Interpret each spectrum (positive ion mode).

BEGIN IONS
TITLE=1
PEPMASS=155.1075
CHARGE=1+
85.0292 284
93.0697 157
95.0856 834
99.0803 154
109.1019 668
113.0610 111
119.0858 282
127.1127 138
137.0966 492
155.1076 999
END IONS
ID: Composition C9H15O2+; not identified further. (p = 1.00). RT 194 s.
Peak assignments: 85.0292 = C4H5O2+ (C5H10 lost); 93.0697 = C7H9+ (C2H6O2 lost); 95.0856 = C7H11+ (C2H4O2 lost); 99.0803 = C6H11O+ (C3H4O lost); 109.1019 = C8H13+ (CH2O2 lost); 113.0610 = C6H9O2+ (C3H6 lost); 119.0858 = C9H11+ (2 H2O lost); 127.1127 = C8H15O+ (CO lost); 137.0966 = C9H13O+ (H2O lost); 155.1076 = C9H15O2+ (precursor)

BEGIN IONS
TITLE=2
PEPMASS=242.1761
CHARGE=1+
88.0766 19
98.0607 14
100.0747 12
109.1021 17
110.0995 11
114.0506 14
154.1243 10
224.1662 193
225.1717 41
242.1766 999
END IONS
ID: Composition C13H24NO3+; not identified further. (p = 0.96). RT 199 s.
Peak assignments: 88.0766 = C4H10NO+; 98.0607 = C5H8NO+; 109.1021 = C8H13+; 154.1243 = C9H16NO+ (C4H8O2 lost); 224.1662 = C13H22NO2+ (H2O lost); 242.1766 = C13H24NO3+ (precursor)

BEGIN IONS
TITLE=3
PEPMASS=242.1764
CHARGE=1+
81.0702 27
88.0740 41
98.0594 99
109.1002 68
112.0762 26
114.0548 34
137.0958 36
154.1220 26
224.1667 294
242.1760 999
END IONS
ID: Composition C13H24NO3+; not identified further. (p = 0.93). RT 199 s.
Peak assignments: 81.0702 = C6H9+; 112.0762 = C6H10NO+; 114.0548 = C5H8NO2+; 224.1667 = C13H22NO2+ (H2O lost); 242.1760 = C13H24NO3+ (precursor)

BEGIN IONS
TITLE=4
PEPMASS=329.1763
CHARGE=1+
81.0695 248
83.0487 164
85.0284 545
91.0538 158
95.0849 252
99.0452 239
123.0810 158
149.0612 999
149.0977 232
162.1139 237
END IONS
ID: Composition C20H25O4+; not identified further. (p = 0.98). RT 198 s.
Peak assignments: 81.0695 = C6H9+; 83.0487 = C5H7O+; 85.0284 = C4H5O2+; 91.0538 = C7H7+; 99.0452 = C5H7O2+; 123.0810 = C8H11O+; 149.0612 = C9H9O2+; 149.0977 = C10H13O+

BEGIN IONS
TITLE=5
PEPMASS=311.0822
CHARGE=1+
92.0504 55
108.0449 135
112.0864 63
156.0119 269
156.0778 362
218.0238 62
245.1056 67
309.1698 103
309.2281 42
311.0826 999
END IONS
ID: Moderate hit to Sulfadimethoxine, COc1cc(NS(=O)(=O)c2ccc(N)cc2)nc(OC)n1; C12H14N4O4S as [M+H]+. The formula is firmer than the structure. Ambiguous: Sulfadoxine (COc1ncnc(NS(=O)(=O)c2ccc(N)cc2)c1OC) fits too. RT 193 s.
Peak assignments: 92.0504 = C6H6N+; 108.0449 = C6H6NO+; 156.0119 = C6H6NO2S+; 156.0778 = C6H10N3O2+; 218.0238 = C6H8N3O4S+ (C6H7N lost); 245.1056 = C12H13N4O2+ (H2O2S lost); 311.0826 = C12H15N4O4S+ (precursor)

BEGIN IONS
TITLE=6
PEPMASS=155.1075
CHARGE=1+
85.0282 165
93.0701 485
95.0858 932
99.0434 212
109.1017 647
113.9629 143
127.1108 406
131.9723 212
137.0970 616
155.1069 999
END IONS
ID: Ion C9H15O2+, likely [M+H]+ of C9H14O2; structure open. (p = 0.95). RT 203 s.
Peak assignments: 85.0282 = C4H5O2+ (C5H10 lost); 93.0701 = C7H9+ (C2H6O2 lost); 95.0858 = C7H11+ (C2H4O2 lost); 109.1017 = C8H13+ (CH2O2 lost); 137.0970 = C9H13O+ (H2O lost); 155.1069 = C9H15O2+ (precursor)
Ranked candidates for C9H14O2 [M+H]+: 33% Octahydrocoumarin, trans-(-)-, O=C1CCC2CCCCC2O1; 18% 5-pent-1-enyloxolan-2-one, CCCC=CC1CCC(=O)O1; 5% 5-(3-methylbut-1-enyl)oxolan-2-one, CC(C)C=CC1CCC(=O)O1; 3% 5-(2,2-dimethylcyclopropyl)oxolan-2-one, CC1(C)CC1C1CCC(=O)O1; 41% not listed

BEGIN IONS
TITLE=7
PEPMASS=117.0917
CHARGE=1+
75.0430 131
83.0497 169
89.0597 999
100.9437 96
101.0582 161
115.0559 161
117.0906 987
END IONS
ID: Ion C6H13O2+, likely [M+H]+ of C6H12O2; structure open. (p = 0.96). RT 197 s.
Peak assignments: 83.0497 = C5H7O+ (CH6O lost); 89.0597 = C4H9O2+ (C2H4 lost); 117.0906 = C6H13O2+ (precursor)
Ranked candidates for C6H12O2 [M+H]+: 15% 2-Methylvaleric Acid, CCCC(C)C(=O)O; 9% Ethyl isobutyrate, CCOC(=O)C(C)C; 8% Butyl acetate, CCCCOC(C)=O; 6% Pentyl formate, CCCCCOC=O; 6% 4-Methylvaleric acid, CC(C)CCC(=O)O; 56% not listed

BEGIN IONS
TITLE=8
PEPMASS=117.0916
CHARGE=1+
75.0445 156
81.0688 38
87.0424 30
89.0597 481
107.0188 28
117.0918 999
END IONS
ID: Ion C6H13O2+, likely [M+H]+ of C6H12O2; structure open. (p = 0.98). RT 196 s.
Peak assignments: 75.0445 = C3H7O2+ (C3H6 lost); 89.0597 = C4H9O2+ (C2H4 lost); 117.0918 = C6H13O2+ (precursor)
Ranked candidates for C6H12O2 [M+H]+: 37% hexanoate, CCCCCC(=O)O; 7% 4-Methylvaleric acid, CC(C)CCC(=O)O; 4% 2-Methylvaleric Acid, CCCC(C)C(=O)O; 3% 2,2-dimethylbutyric acid, CCC(C)(C)C(=O)O; 3% 2-ethylbutyric acid, CCC(CC)C(=O)O; 46% not listed

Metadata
Sample origin: Homo sapiens
Instrument: maXis
Study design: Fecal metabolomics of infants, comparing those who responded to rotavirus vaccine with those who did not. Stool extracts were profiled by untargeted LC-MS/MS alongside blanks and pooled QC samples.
Run details: clinical group: rotavirus vaccine non-responder; material: stool; cesarean delivery: No; extract: 90% ethanol; treatment: antibiotic use: Never
Study: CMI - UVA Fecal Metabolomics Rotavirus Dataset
Tags: CMI, GNPS, Fecal, Metabolomics
